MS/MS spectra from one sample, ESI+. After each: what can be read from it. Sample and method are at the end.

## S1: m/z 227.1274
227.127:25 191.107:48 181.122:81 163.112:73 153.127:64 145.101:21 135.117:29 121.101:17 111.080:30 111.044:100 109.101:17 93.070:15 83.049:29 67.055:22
Assigned ions: 181.122 C11H17O2+, 163.112 C11H15O+, 153.127 C10H17O+, 111.044 C6H7O2+. Composition C12H19O4+; not identified further. May be an in-source fragment. Confidence 1.00. Retention time: 179 s.

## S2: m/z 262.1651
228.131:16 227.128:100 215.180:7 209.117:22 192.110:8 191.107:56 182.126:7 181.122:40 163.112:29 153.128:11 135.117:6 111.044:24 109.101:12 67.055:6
Likely formula C12H20O5 ([M+NH4]+, ion C12H24NO5+). Confidence 0.99. Retention time: 180 s.
Ranked candidates for C12H20O5 [M+NH4]+: 4-Oxododecanedioic acid, O=C(O)CCCCCCCC(=O)CCC(=O)O (0.30) | 6-Oxododecanedioic acid, O=C(O)CCCCCC(=O)CCCCC(=O)O (0.04) | other (0.66)

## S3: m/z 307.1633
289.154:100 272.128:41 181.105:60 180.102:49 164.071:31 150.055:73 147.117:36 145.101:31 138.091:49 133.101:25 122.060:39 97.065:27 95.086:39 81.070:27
Peaks explained: 289.154 C16H21N2O3+, 150.055 C8H8NO2+, 138.091 C8H12NO+. Composition C16H23N2O4+; not identified further. Confidence 0.92. Retention time: 180 s.

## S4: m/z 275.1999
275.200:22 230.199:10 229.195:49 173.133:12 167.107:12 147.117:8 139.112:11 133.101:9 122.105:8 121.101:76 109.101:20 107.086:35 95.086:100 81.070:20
Peaks explained: 229.195 C17H25+, 121.101 C9H13+, 109.101 C8H13+, 107.086 C8H11+, 95.086 C7H11+, 81.070 C6H9+. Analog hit: 7-ethenyl-1,4a,7-trimethyl-3,4,4b,5,6,9,10,10a-octahydro-2H-phenanthrene-1-carboxylic acid | C=CC1(C)C=C2CCC3C(C)(C(=O)O)CCCC3(C)C2CC1 | [M+H]+ | delta -28.0313 | -C2H4. Likely C18H26O2, observed as [M+H]+. The formula is firmer than the structure. Retention time: 180 s.

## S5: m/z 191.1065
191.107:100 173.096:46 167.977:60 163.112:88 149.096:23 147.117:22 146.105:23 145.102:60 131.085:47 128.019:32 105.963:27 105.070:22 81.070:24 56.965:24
Fragment formulas: 163.112 C11H15O+, 145.102 C11H13+. Composition C12H15O2+; not identified further. Confidence 1.00. Retention time: 181 s.
Ranked candidates: Ligustilide, CCCC=C1OC(=O)C2=C1CCC=C2 as [M+H]+ (0.22) | O=C1CC2CCC(=O)C2CC=CCCO1 as [M+H-H2O]+ (0.05) | other (0.73)

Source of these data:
Sample origin: Rattus norvegicus
Instrument: Q Exactive
Sample: material: feces
Data set: ONR RatStudy
Keywords: Sleep Deprivation
Repository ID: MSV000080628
